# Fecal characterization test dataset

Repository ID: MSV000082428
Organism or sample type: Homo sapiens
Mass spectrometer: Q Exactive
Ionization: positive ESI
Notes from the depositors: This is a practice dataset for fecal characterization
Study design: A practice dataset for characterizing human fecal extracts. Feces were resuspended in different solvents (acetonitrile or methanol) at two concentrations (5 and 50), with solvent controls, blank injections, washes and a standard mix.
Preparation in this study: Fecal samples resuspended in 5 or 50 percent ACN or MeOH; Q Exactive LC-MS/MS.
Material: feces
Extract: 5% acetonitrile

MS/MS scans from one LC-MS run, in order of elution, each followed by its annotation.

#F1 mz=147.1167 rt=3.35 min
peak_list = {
    147.1168: (100, "C11H15+ precursor"),
    105.0699: (78, "C8H9+ loss of C3H6"),
    119.0855: (77, "C9H11+ loss of C2H4"),
    91.0542: (46, "C7H7+ loss of C4H8"),
    79.0544: (9, "C6H7+ loss of C5H8"),
    67.0546: (8, "C5H7+ loss of C6H8"),
    81.0700: (8, "C6H9+ loss of C5H6"),
    123.9643: 7,
    69.0702: (6, "C5H9+ loss of C6H6"),
    84.0809: 5,
    93.0699: (5, "C7H9+ loss of C4H6"),
    119.0494: 4,
    145.1009: 3,
    120.0887: 3,
    55.0548: 3,
    106.0728: 3,
    84.0445: 3,
    117.0698: 2,
    130.0862: 2,
    130.0500: 2,
    72.0811: 2
}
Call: Ion formula C11H15+; adduct and structure open. Possibly formed in the source. (p = 1.00)

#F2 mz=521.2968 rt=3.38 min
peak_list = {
    86.0965: (100, "C5H12N+"),
    177.0545: (67, "C10H9O3+"),
    199.1805: (48, "C11H23N2O+"),
    277.1171: (30, "C14H17N2O4+"),
    227.1756: (26, "C12H23N2O2+"),
    521.3014: (21, "C26H41N4O7+ precursor"),
    166.0856: (20, "C9H12NO2+"),
    120.0807: (11, "C8H10N+"),
    145.0285: (11, "C9H5O2+"),
    84.0809: (11, "C5H10N+"),
    231.1124: (10, "C13H15N2O2+"),
    70.0654: (10, "C4H8N+"),
    293.2121: (8, "C18H29O3+"),
    72.0810: (8, "C4H10N+"),
    84.0443: (7, "C4H6NO+"),
    243.1337: (7, "C11H19N2O4+"),
    212.8151: 6,
    265.1533: 6,
    483.1509: 6,
    391.0882: 6,
    215.1393: (6, "C10H19N2O3+"),
    412.2949: (5, "C25H38N3O2+"),
    348.1080: (5, "C17H18NO7+"),
    279.1722: 5,
    334.3482: 5,
    156.0499: (5, "C3H10NO6+")
}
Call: Ion C26H41N4O7+, likely [M+H]+ of C26H40N4O7; structure open. (p = 0.94).
Structure candidates for C26H40N4O7 [M+H]+, most likely first: CCC(C)C(N)C(=O)NC(C(=O)NC(CCC(=O)O)C(=O)NC(Cc1ccccc1)C(=O)O)C(C)CC (in silico), p=0.11; CCC(C)C(N)C(=O)NC(CC(C)C)C(=O)NC(CCC(=O)O)C(=O)NC(Cc1ccccc1)C(=O)O (in silico), p=0.04; CCC(C)C(NC(=O)C(N)CC(C)C)C(=O)NC(CCC(=O)O)C(=O)NC(Cc1ccccc1)C(=O)O (in silico), p=0.04; not listed, p=0.81

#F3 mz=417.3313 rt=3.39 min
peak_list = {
    167.0702: (100, "C9H11O3+"),
    399.3220: (65, "C22H43N2O4+ loss of H2O"),
    72.0810: (63, "C4H10N+"),
    269.2219: (31, "C15H29N2O2+"),
    181.0500: (29, "C9H9O4+"),
    173.0597: (28, "C11H9O2+"),
    85.0285: (24, "C4H5O2+"),
    252.1949: 20,
    70.0653: (19, "C4H8N+"),
    159.0916: (18, "C10H11N2+"),
    293.2108: 18,
    381.3111: (17, "C22H41N2O3+ loss of 2 H2O"),
    114.0911: (15, "C6H12NO+"),
    417.3326: (14, "C22H45N2O5+ precursor"),
    95.0852: (12, "C7H11+"),
    272.1761: 12,
    255.1499: 11,
    84.0811: (10, "C5H10N+"),
    81.0699: (10, "C6H9+"),
    170.0600: 10,
    86.0967: (6, "C5H12N+"),
    93.0698: (6, "C7H9+"),
    121.1010: (6, "C9H13+"),
    363.3000: (6, "C22H39N2O2+ loss of 3 H2O"),
    168.0740: 6,
    119.0853: (6, "C9H11+"),
    233.0806: 5,
    130.0647: (5, "C9H8N+")
}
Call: C22H45N2O5+ fits the precursor and fragments; [M+H]+ of C22H44N2O5. Structure not assigned.

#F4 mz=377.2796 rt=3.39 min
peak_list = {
    377.2794: (100, "C22H37N2O3+ precursor"),
    72.0810: (89, "C4H10N+"),
    70.0654: (64, "C4H8N+"),
    359.2693: (44, "C22H35N2O2+ loss of H2O"),
    86.0964: (42, "C5H12N+"),
    81.0700: (28, "C6H9+"),
    342.2435: (24, "C22H32NO2+ loss of H2O + NH3"),
    271.1686: 23,
    263.1384: (23, "C14H19N2O3+"),
    93.0699: (23, "C7H9+"),
    360.2530: (22, "C22H34NO3+ loss of NH3"),
    95.0855: (20, "C7H11+"),
    121.1009: (18, "C9H13+"),
    243.1740: (11, "C17H23O+"),
    215.1068: 11,
    147.0806: (11, "C10H11O+"),
    67.0545: (11, "C5H7+"),
    201.0907: (10, "C13H13O2+"),
    107.0853: (10, "C8H11+"),
    79.0545: (9, "C6H7+"),
    149.0962: (9, "C10H13O+"),
    187.1114: (9, "C13H15O+"),
    91.0544: (8, "C7H7+"),
    183.1164: (8, "C14H15+"),
    175.0753: (8, "C11H11O2+"),
    135.0803: (8, "C9H11O+"),
    183.1488: (8, "C10H19N2O+"),
    159.0803: (8, "C11H11O+")
}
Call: Ion formula C22H37N2O3+; adduct and structure open. (p = 0.99)

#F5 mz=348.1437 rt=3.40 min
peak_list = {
    295.0959: (100, "C18H15O4+ loss of 2 H2O + NH3"),
    267.1012: (31, "C17H15O3+ loss of CH7NO3"),
    249.0908: (12, "C17H13O2+ loss of CH9NO4"),
    296.0992: 8,
    313.1063: (7, "C18H17O5+ loss of H2O + NH3"),
    221.0961: (7, "C16H13O+"),
    225.0908: (6, "C15H13O2+"),
    253.0857: (5, "C16H13O3+ loss of C2H9NO3"),
    277.0852: (4, "C18H13O3+ loss of H9NO3"),
    268.1044: 3,
    285.1115: 2
}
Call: Ion formula C18H22NO6+; adduct and structure open. (p = 0.99)

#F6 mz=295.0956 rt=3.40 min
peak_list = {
    295.0959: (100, "C18H15O4+ precursor"),
    267.1012: (50, "C17H15O3+ loss of CO"),
    249.0908: (25, "C17H13O2+ loss of CH2O2"),
    221.0961: (15, "C16H13O+ loss of C2H2O3"),
    225.0909: (9, "C15H13O2+ loss of C3H2O2"),
    277.0854: (8, "C18H13O3+ loss of H2O"),
    253.0853: (5, "C16H13O3+ loss of C2H2O"),
    268.1045: 4,
    207.0805: (3, "C15H11O+ loss of C3H4O3"),
    107.0490: (3, "C7H7O+"),
    250.0946: 2,
    173.0596: 2,
    239.1065: 1,
    222.0990: 1
}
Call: Ion formula C18H15O4+; adduct and structure open. (p = 1.00)

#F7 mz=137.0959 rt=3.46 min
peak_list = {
    137.0961: (100, "C9H13O+ precursor"),
    109.1012: (69, "C8H13+ loss of CO"),
    67.0546: (64, "C5H7+ loss of C4H6O"),
    81.0700: (38, "C6H9+ loss of C3H4O"),
    95.0855: (33, "C7H11+ loss of C2H2O"),
    122.0362: 29,
    91.0543: (24, "C7H7+ loss of C2H6O"),
    95.0491: (15, "C6H7O+ loss of C3H6"),
    96.0443: 14,
    93.0699: (14, "C7H9+ loss of C2H4O"),
    119.0855: (12, "C9H11+ loss of H2O"),
    109.0650: (11, "C7H9O+ loss of C2H4"),
    79.0545: (11, "C6H7+ loss of C3H6O"),
    94.0414: (9, "C6H6O+•"),
    69.0703: (8, "C5H9+ loss of C4H4O"),
    107.0856: (8, "C8H11+ loss of CH2O"),
    69.0338: (8, "C4H5O+ loss of C5H8"),
    55.0546: (6, "C4H7+ loss of C5H6O"),
    81.0336: (5, "C5H5O+ loss of C4H8"),
    118.0650: 4,
    55.0182: (4, "C3H3O+ loss of C6H10"),
    57.0340: 2,
    110.1043: 2,
    119.0491: 2,
    92.0574: 2,
    68.0578: 2,
    114.9705: 2,
    65.0389: 1
}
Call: Ion formula C9H13O+; adduct and structure open. (p = 1.00)

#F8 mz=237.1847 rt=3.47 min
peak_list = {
    95.0855: (100, "C7H11+"),
    109.1012: (75, "C8H13+"),
    237.1828: (44, "C15H25O2+ precursor"),
    81.0699: (41, "C6H9+"),
    121.1012: (39, "C9H13+"),
    177.1271: (31, "C12H17O+ loss of C3H8O"),
    123.1166: (25, "C9H15+"),
    67.0545: (19, "C5H7+"),
    107.0856: (19, "C8H11+"),
    93.0700: (17, "C7H9+"),
    177.1640: (16, "C13H21+ loss of C2H4O2"),
    109.0651: (16, "C7H9O+"),
    163.1117: (14, "C11H15O+ loss of C4H10O"),
    137.1325: (12, "C10H17+"),
    69.0701: (12, "C5H9+"),
    191.1428: (11, "C13H19O+ loss of C2H6O"),
    83.0855: (11, "C6H11+"),
    135.1167: (11, "C10H15+"),
    219.1372: 10,
    55.0547: (10, "C4H7+"),
    145.1011: 10,
    159.1170: (9, "C12H15+ loss of C3H10O2"),
    79.0544: (9, "C6H7+"),
    95.0494: (9, "C6H7O+"),
    97.1013: (9, "C7H13+"),
    135.0801: (5, "C9H11O+"),
    119.0855: (5, "C9H11+"),
    121.0644: (5, "C8H9O+")
}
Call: Ion formula C15H25O2+; adduct and structure open. (p = 1.00)

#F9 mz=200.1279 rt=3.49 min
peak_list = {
    97.1012: (100, "C7H13+"),
    76.0396: (97, "C2H6NO2+"),
    125.0961: (56, "C8H13O+ loss of C2H5NO2"),
    55.0548: (44, "C4H7+"),
    200.1278: (39, "C10H18NO3+ precursor"),
    83.0856: (36, "C6H11+"),
    74.0967: (26, "C4H12N+"),
    157.1010: 22,
    145.1011: 21,
    81.0700: (21, "C6H9+"),
    182.1540: 19,
    67.0545: (16, "C5H7+"),
    143.0856: 16,
    107.0856: (16, "C8H11+ loss of C2H7NO3"),
    69.0701: (14, "C5H9+"),
    154.1226: (13, "C9H16NO+ loss of CH2O2"),
    171.1167: 8,
    79.0545: (7, "C6H7+"),
    95.0854: (6, "C7H11+"),
    173.0952: 5,
    91.0542: (5, "C7H7+"),
    131.0858: 5,
    70.0655: (5, "C4H8N+"),
    165.1510: 5,
    142.0775: 5,
    93.0698: (5, "C7H9+"),
    159.0805: 5,
    119.0856: (4, "C9H11+ loss of CH7NO3")
}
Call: Ion formula C10H18NO3+; adduct and structure open. (p = 1.00)

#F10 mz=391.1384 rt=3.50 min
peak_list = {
    151.0389: (100, "C8H7O3+"),
    149.0598: (79, "C9H9O2+"),
    195.0652: (65, "C10H11O4+"),
    178.0625: (37, "C10H10O3+•"),
    161.0596: (34, "C10H9O2+"),
    196.0727: (30, "C10H12O4+•"),
    203.0700: (22, "C12H11O3+"),
    179.0700: (20, "C10H11O3+"),
    137.0597: (20, "C8H9O2+"),
    167.0709: (18, "C9H11O3+"),
    153.0550: (18, "C8H9O3+"),
    107.0491: (17, "C7H7O+"),
    135.0437: (15, "C8H7O2+"),
    70.0654: 13,
    163.0390: (11, "C9H7O3+"),
    121.0648: (11, "C8H9O+"),
    165.0546: (11, "C9H9O3+"),
    71.0130: (10, "C3H3O2+"),
    283.0959: (9, "C17H15O4+"),
    79.0545: (9, "C6H7+"),
    152.0424: 8,
    147.0445: (8, "C9H7O2+"),
    177.0552: (5, "C10H9O3+"),
    189.0549: (5, "C11H9O3+"),
    221.0811: (5, "C12H13O4+"),
    133.0278: (5, "C8H5O2+"),
    125.0597: (5, "C7H9O2+"),
    86.0965: 4
}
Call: Best formula C20H22O8 as [M+H]+; not identified further.

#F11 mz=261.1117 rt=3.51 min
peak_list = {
    113.0596: (100, "C6H9O2+"),
    261.1119: (68, "C15H17O4+ precursor"),
    243.1015: (55, "C15H15O3+ loss of H2O"),
    175.0390: (37, "C10H7O3+ loss of C5H10O"),
    166.0778: (28, "C13H10+•"),
    199.1121: (26, "C14H15O+ loss of CH2O3"),
    181.1011: (25, "C14H13+ loss of CH4O4"),
    177.0547: (19, "C10H9O3+ loss of C5H8O"),
    205.0496: (18, "C11H9O4+ loss of C4H8"),
    95.0492: (18, "C6H7O+"),
    131.0491: (16, "C9H7O+"),
    225.0906: (14, "C15H13O2+ loss of 2 H2O"),
    133.0647: (14, "C9H9O+"),
    173.0594: (13, "C11H9O2+ loss of C4H8O2"),
    120.0808: 12,
    85.0648: (11, "C5H9O+"),
    86.0965: 10,
    215.1064: (9, "C14H15O2+ loss of CH2O2"),
    67.0545: (8, "C5H7+"),
    143.0855: (7, "C11H11+"),
    242.2116: 6,
    165.0699: (6, "C13H9+ loss of C2H8O4"),
    105.0698: (6, "C8H9+"),
    159.0436: (6, "C10H7O2+"),
    201.0906: (6, "C13H13O2+ loss of C2H4O2"),
    224.2014: 6,
    129.0695: (6, "C10H9+"),
    71.0494: (6, "C4H7O+")
}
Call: Formula only (level 4): ion C15H17O4+; adduct uncertain.

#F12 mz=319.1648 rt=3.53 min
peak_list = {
    166.0863: (100, "C9H12NO2+"),
    148.0757: (100, "C9H10NO+"),
    194.0812: (53, "C10H12NO3+"),
    273.1595: (27, "C16H21N2O2+ loss of CH2O2"),
    301.1538: (13, "C17H21N2O3+ loss of H2O"),
    124.0756: (5, "C7H10NO+"),
    149.0805: 4,
    291.1703: (4, "C16H23N2O3+ loss of CO"),
    231.1499: (4, "C14H19N2O+ loss of C3H4O3"),
    259.1436: 4,
    167.0899: 4,
    319.1666: (4, "C17H23N2O4+ precursor"),
    195.0849: 4,
    176.0699: 3,
    95.0854: 3,
    106.0654: 3,
    107.0855: 3,
    81.0699: 3,
    121.1015: 3,
    132.0803: 2,
    95.0491: 2,
    136.0757: 2,
    109.1011: 2,
    138.0916: 2,
    135.0679: 2,
    93.0698: 2,
    123.1167: 2,
    283.1443: 2
}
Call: Ion C17H23N2O4+, likely [M+H]+ of C17H22N2O4; structure open. (p = 0.93)

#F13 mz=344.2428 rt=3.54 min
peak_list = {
    158.1175: (100, "C8H16NO2+"),
    140.1068: (32, "C8H14NO+"),
    95.0856: (17, "C7H11+"),
    60.0449: (16, "C2H6NO+"),
    81.0699: (11, "C6H9+"),
    344.2429: (10, "C18H34NO5+ precursor"),
    97.1012: (9, "C7H13+"),
    137.0595: (7, "C8H9O2+"),
    158.0962: (7, "C11H12N+"),
    86.0966: (6, "C5H12N+"),
    123.0805: (6, "C8H11O+"),
    121.1011: 4,
    84.0810: 4,
    93.0700: 3,
    308.2202: 3,
    56.0500: 3,
    69.0702: 3,
    107.0853: 3,
    55.0546: 3,
    133.1011: 3,
    99.0805: 3,
    116.1070: 3,
    107.0492: 3,
    109.1008: 3,
    326.2322: 3,
    228.0491: 2,
    313.1066: 2,
    137.0965: 2
}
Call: Ion C18H34NO5+, likely [M+H]+ of C18H33NO5; structure open. (p = 0.82)

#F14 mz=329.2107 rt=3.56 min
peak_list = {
    254.2025: (100, "C19H26+•"),
    329.2110: (96, "C21H29O3+ precursor"),
    253.1950: (78, "C19H25+ loss of C2H4O3"),
    147.1167: (44, "C11H15+"),
    159.1169: (28, "C12H15+"),
    233.1171: (19, "C14H17O3+ loss of C7H12"),
    145.1011: (17, "C11H13+"),
    121.1011: (15, "C9H13+"),
    311.1986: 14,
    255.2082: 14,
    265.1945: (13, "C20H25+ loss of CH2O2 + H2O"),
    239.1795: (12, "C18H23+ loss of C3H6O3"),
    283.2054: (12, "C20H27O+ loss of CH2O2"),
    157.1010: (11, "C12H13+"),
    133.1012: (11, "C10H13+"),
    135.1168: (11, "C10H15+"),
    109.1012: (10, "C8H13+"),
    312.2531: 9,
    161.1326: (9, "C12H17+"),
    81.0701: (9, "C6H9+"),
    107.0856: (9, "C8H11+"),
    105.0699: (8, "C8H9+"),
    131.0855: (8, "C10H11+"),
    95.0857: (8, "C7H11+"),
    171.1168: (7, "C13H15+"),
    93.0700: (7, "C7H9+"),
    143.0855: (7, "C11H11+"),
    142.1227: 7
}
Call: Ion formula C21H29O3+; adduct and structure open. (p = 1.00)

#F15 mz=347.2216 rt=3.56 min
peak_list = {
    271.2052: (100, "C19H27O+ loss of C2H4O3"),
    253.1951: (95, "C19H25+ loss of C2H6O4"),
    254.2030: (86, "C19H26+•"),
    329.2116: (82, "C21H29O3+ loss of H2O"),
    161.1325: (67, "C12H17+"),
    100.1120: 64,
    159.1167: (59, "C12H15+"),
    347.2224: (59, "C21H31O4+ precursor"),
    202.0318: 50,
    147.1166: (40, "C11H15+"),
    130.1228: 38,
    145.1006: (32, "C11H13+"),
    172.1332: 26,
    81.0699: (22, "C6H9+"),
    171.1168: (22, "C13H15+"),
    109.1014: (22, "C8H13+"),
    328.2468: 21,
    107.0853: (20, "C8H11+"),
    121.1013: (19, "C9H13+"),
    311.1994: (19, "C21H27O2+ loss of 2 H2O"),
    272.2120: 18,
    95.0855: (18, "C7H11+"),
    133.1010: (18, "C10H13+"),
    163.1118: (18, "C11H15O+"),
    154.1227: 17,
    93.0700: (17, "C7H9+"),
    283.2040: 16,
    137.0599: (15, "C8H9O2+")
}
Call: Ion formula C21H31O4+; adduct and structure open. (p = 0.99)

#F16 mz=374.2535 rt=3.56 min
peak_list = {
    374.2539: (100, "C19H36NO6+ precursor"),
    135.1168: (47, "C10H15+"),
    85.0285: (22, "C4H5O2+"),
    153.1275: (18, "C10H17O+"),
    297.1692: (16, "C16H25O5+ loss of C3H11NO"),
    60.0812: (14, "C3H10N+"),
    93.0699: (12, "C7H9+"),
    107.0855: (12, "C8H11+"),
    314.1095: 12,
    97.0648: (12, "C6H9O+"),
    356.1203: 12,
    69.0702: (11, "C5H9+"),
    95.0858: (8, "C7H11+"),
    127.1117: (7, "C8H15O+"),
    357.1349: 7,
    149.1325: (7, "C11H17+"),
    163.0752: (7, "C10H11O2+"),
    67.0546: (7, "C5H7+"),
    79.0544: (6, "C6H7+"),
    86.0964: (6, "C5H12N+"),
    171.1379: (6, "C10H19O2+"),
    72.0810: (6, "C4H10N+"),
    81.0700: (6, "C6H9+"),
    144.1017: (5, "C7H14NO2+"),
    167.0697: (5, "C9H11O3+"),
    355.1187: 5,
    313.1071: 5,
    109.1015: (4, "C8H13+")
}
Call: CAR 12:1;O2, C19H35NO6, [M+H]+; acylcarnitine by its class-specific fragments.

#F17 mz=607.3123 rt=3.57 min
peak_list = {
    359.1602: (100, "C19H23N2O5+"),
    358.1519: (23, "C19H22N2O5+•"),
    482.2288: (23, "C26H32N3O6+"),
    331.1655: (12, "C18H23N2O4+"),
    464.2180: (10, "C26H30N3O5+"),
    360.1639: 9,
    483.2343: 8,
    465.2251: 6,
    330.1570: 6,
    299.1384: (6, "C17H19N2O3+"),
    271.1437: (5, "C16H19N2O2+"),
    152.0706: (4, "C8H10NO2+"),
    348.2055: 3
}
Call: Ion C33H43N4O7+, likely [M+H]+ of C33H42N4O7; structure open. (p = 0.92)

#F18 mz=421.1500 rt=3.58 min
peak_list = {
    225.0759: (100, "C11H13O5+"),
    179.0702: (58, "C10H11O3+"),
    151.0390: (19, "C8H7O3+"),
    137.0596: (11, "C8H9O2+"),
    165.0546: (11, "C9H9O3+"),
    226.0798: 5,
    151.0751: (5, "C9H11O2+"),
    292.2267: 4,
    178.0622: 4,
    197.0810: (4, "C10H13O4+"),
    84.0810: 3,
    167.0703: 3,
    196.0728: 2,
    180.0734: 2,
    195.0651: 2,
    183.0653: 2
}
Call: Ion formula C21H25O9+; adduct and structure open. (p = 0.99)

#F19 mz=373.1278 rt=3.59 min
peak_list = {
    355.1177: (100, "C20H19O6+ loss of H2O"),
    313.1065: (91, "C18H17O5+ loss of C2H4O2"),
    281.0806: (20, "C17H13O4+ loss of C3H8O3"),
    271.0963: (17, "C16H15O4+"),
    356.1208: 11,
    314.1102: 9,
    298.0839: 5,
    85.0285: 4,
    253.0855: 4,
    285.1118: 4,
    283.0964: 4,
    282.0857: 4,
    147.1171: 3,
    373.1278: (3, "C20H21O7+ precursor"),
    295.0960: 3,
    193.1222: 2,
    354.2505: 2,
    299.0896: 2
}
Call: Ion C20H21O7+, likely [M+H]+ of C20H20O7; structure open. (p = 0.87)

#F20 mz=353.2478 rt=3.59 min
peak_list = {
    353.2467: (100, "C24H33O2+ precursor"),
    211.1482: (43, "C16H19+"),
    335.2367: (34, "C24H31O+ loss of H2O"),
    253.1586: (25, "C18H21O+"),
    271.1693: (19, "C18H23O2+ loss of C6H10"),
    129.0697: (17, "C10H9+"),
    137.0598: (12, "C8H9O2+"),
    95.0854: (11, "C7H11+"),
    252.1869: (10, "C19H24+•"),
    81.0701: (10, "C6H9+"),
    285.1842: (10, "C19H25O2+ loss of C5H8"),
    197.1323: (10, "C15H17+"),
    317.2269: (9, "C24H29+ loss of 2 H2O"),
    157.1018: (9, "C12H13+"),
    159.1167: (8, "C12H15+"),
    169.1010: (8, "C13H13+"),
    155.0853: (8, "C12H11+"),
    145.1011: (8, "C11H13+"),
    297.1835: (8, "C20H25O2+ loss of C4H8"),
    209.1324: (8, "C16H17+"),
    107.0855: (7, "C8H11+"),
    93.0699: (7, "C7H9+"),
    143.0859: (7, "C11H11+"),
    121.1009: (6, "C9H13+"),
    170.1093: (6, "C13H14+•"),
    253.1938: 6,
    109.1010: (6, "C8H13+"),
    171.1170: (6, "C13H15+")
}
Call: Ion formula C24H33O2+; adduct and structure open. Likely class: Steroids and steroid derivatives. (p = 0.94).
Structure candidates for C24H36O4 [M+H-2H2O]+, most likely first: CC(CCC(=O)O)C1CCC2=C3CCC4CC(O)CCC4(C)C3=CC(O)C21C (in silico), p=0.06; CC(C=CC(=O)O)C1CCC2C3C(=O)CC4CC(O)CCC4(C)C3CCC12C, p=0.04; not listed, p=0.90

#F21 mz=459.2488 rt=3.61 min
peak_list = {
    86.0965: (100, "C5H12N+"),
    281.1862: (71, "C15H25N2O3+"),
    84.0808: (39, "C5H10N+"),
    137.0595: (38, "C8H9O2+"),
    130.0863: (34, "C6H12NO2+"),
    459.2460: (30, "C25H35N2O6+ precursor"),
    264.1589: (28, "C15H22NO3+"),
    147.1123: (18, "C6H15N2O2+"),
    70.0654: (12, "C4H8N+"),
    95.0856: (10, "C7H11+"),
    93.0697: (10, "C7H9+"),
    81.0700: (6, "C6H9+"),
    179.0694: (6, "C10H11O3+"),
    441.3293: 5,
    67.0545: (5, "C5H7+"),
    69.0701: (5, "C5H9+"),
    107.0853: (5, "C8H11+"),
    121.1010: (4, "C9H13+"),
    109.1014: (4, "C8H13+"),
    312.2528: 4,
    72.0809: 4,
    129.1021: 4,
    173.1174: 4,
    142.0263: 4,
    123.0801: 3,
    145.1013: 3,
    123.1166: 3,
    151.0752: 3
}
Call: Ion C25H35N2O6+, likely [M+H]+ of C25H34N2O6; structure open. (p = 0.95).
Structure candidates for C25H34N2O6 [M+H]+, most likely first: COc1cc(CCC(=O)NCCCCCNC(=O)CCc2ccc(O)c(OC)c2)ccc1O (in silico), p=0.16; COc1ccc(CCC(=O)NCCCCCNC(=O)CCc2ccc(OC)c(O)c2)cc1O (in silico), p=0.04; not listed, p=0.80

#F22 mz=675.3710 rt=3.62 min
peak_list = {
    120.0807: (100, "C8H10N+"),
    360.1557: (40, "C18H22N3O5+"),
    70.0654: (22, "C4H8N+"),
    213.0867: (21, "C9H13N2O4+"),
    185.0922: (17, "C8H13N2O3+"),
    86.0964: (13, "C5H12N+"),
    217.1332: (9, "C13H17N2O+"),
    233.1660: 7,
    342.1439: (7, "C18H20N3O4+"),
    245.1294: (6, "C14H17N2O2+"),
    196.0604: (6, "C9H10NO4+"),
    473.2385: (5, "C24H33N4O6+"),
    157.1335: 3,
    171.0766: 3
}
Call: Ion C33H51N6O9+, likely [M+H]+ of C33H50N6O9; structure open. (p = 0.98)
